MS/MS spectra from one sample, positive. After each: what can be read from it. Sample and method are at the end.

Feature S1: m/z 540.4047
strong (>30%): 74.097 [C4H12N+]
medium (5-30%): 57.071 [C4H9+] 71.086 [C5H11+] 73.029 [C3H5O2+] 75.100 89.060 133.086
weak (<5%): 267.195 [C16H27O3+]
Composition C34H54NO4+; not identified further. Observed at 10.0 min.

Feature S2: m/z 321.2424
strong (>30%): 69.071 [C5H9+] 81.070 [C6H9+] 93.070 [C7H9+] 95.086 [C7H11+] 107.086 [C8H11+] 109.101 [C8H13+] 121.101 133.101 149.132 [C11H17+] 151.112 [C10H15O+]
Composition C20H33O3+; not identified further. Observed at 10.0 min.

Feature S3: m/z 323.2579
strong (>30%): 69.071 [C5H9+] 81.070 [C6H9+] 93.070 [C7H9+] 95.086 [C7H11+] 107.086 [C8H11+] 109.101 [C8H13+] 121.101 133.101 149.132 [C11H17+] 151.112 [C10H15O+]
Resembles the [M+H-H2O]+ spectrum of MG 16:1 (m/z 311.2581); the precursor differs by +C. Ion formula C20H35O3+. The formula is firmer than the structure. Observed at 10.0 min.

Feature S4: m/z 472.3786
strong (>30%): 69.071 [C5H9+] 74.097 81.070 [C6H9+] 95.086 [C7H11+] 109.101 [C8H13+] 123.117 [C9H15+] 147.117 [C11H15+] 413.341 [C28H45O2+ (loss of C2H5NO)]
medium (5-30%): 133.101 187.148 [C14H19+]
Composition C30H50NO3+; not identified further. Observed at 10.1 min.

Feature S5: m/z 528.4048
strong (>30%): 74.097
medium (5-30%): 57.071 [C4H9+]
weak (<5%): 135.117 [C10H15+]
Composition C33H54NO4+; not identified further. Observed at 10.1 min.

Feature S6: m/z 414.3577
strong (>30%): 104.071 [C4H10NO2+]
medium (5-30%): 57.071 [C4H9+] 69.071 [C5H9+] 71.086 [C5H11+] 74.097 [C4H12N+] 83.086 [C6H11+] 97.102 [C7H13+] 102.055 [C4H8NO2+] 111.117 [C8H15+] 178.050
Composition C24H48NO4+; not identified further. Observed at 10.2 min.

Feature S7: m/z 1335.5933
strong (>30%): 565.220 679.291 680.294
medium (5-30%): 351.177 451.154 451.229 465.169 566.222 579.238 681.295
Unknown. Observed at 10.3 min.

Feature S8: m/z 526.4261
strong (>30%): 74.097 [C4H12N+] 89.060
medium (5-30%): 57.071 [C4H9+] 133.086
weak (<5%): 75.100
Composition C34H56NO3+; not identified further. Observed at 10.3 min.

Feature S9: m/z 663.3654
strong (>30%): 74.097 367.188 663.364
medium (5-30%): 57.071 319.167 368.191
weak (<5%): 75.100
Not annotated. Observed at 10.6 min.

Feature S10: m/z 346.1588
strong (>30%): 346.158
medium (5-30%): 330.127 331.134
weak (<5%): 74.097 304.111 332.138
No confident match or formula. Observed at 10.6 min.

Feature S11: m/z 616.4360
strong (>30%): 74.097 [C4H12N+] 253.195 [C19H25+] 299.200 [C20H27O2+] 317.209
medium (5-30%): 57.071 [C4H9+] 211.148 [C16H19+] 254.199 300.204 318.212 575.383
Composition C40H58NO4+; not identified further. Another ion of the same compound would help confirm this. Observed at 10.6 min.

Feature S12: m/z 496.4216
strong (>30%): 74.097 89.060 133.086
medium (5-30%): 57.071 [C4H9+] 88.076 177.112 217.195 [C16H25+] 283.176 [C12H27O7+] 296.332 340.356
Composition C26H58NO7+; not identified further. Observed at 10.6 min.

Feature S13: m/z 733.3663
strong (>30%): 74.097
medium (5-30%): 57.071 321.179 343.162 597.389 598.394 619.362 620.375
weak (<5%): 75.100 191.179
No annotation. Observed at 10.7 min.

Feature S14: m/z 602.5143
strong (>30%): 74.097 191.179 [C14H23+]
medium (5-30%): 57.071 [C4H9+] 75.100 192.183
weak (<5%): 235.205
Composition C38H68NO4+; not identified further. Observed at 10.7 min.

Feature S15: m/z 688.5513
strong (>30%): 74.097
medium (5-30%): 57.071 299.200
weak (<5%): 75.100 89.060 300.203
No annotation. Observed at 10.8 min.

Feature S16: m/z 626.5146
strong (>30%): 74.097
medium (5-30%): 57.071 [C4H9+] 75.100 89.060 133.086 191.180 [C14H23+] 299.200 [C20H27O2+]
weak (<5%): 297.185
Composition C40H68NO4+; not identified further. Observed at 11.0 min.

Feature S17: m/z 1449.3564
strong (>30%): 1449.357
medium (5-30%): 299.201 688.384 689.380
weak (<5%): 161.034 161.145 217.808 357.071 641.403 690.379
No confident match or formula. Observed at 11.3 min.

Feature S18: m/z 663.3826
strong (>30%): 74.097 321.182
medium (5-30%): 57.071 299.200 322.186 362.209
No annotation. Observed at 11.4 min.

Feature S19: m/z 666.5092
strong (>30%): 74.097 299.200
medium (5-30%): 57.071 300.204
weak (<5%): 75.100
No confident match or formula. Observed at 11.5 min.

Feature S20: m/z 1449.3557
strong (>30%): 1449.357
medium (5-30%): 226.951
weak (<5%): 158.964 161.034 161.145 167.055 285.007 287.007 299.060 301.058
Unassigned. Observed at 11.6 min.

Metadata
Source given for the study: environmental samples
MS platform: Q Exactive HF
Study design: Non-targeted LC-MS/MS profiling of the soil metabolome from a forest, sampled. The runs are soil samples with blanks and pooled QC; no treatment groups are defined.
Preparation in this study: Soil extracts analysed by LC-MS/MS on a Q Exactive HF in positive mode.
Sample: setting: forest; method: positive mode LC-MS/MS, Q Exactive HF; material: forest soil
Data set: Tuebingen Forest Soil Meta-Metabolome
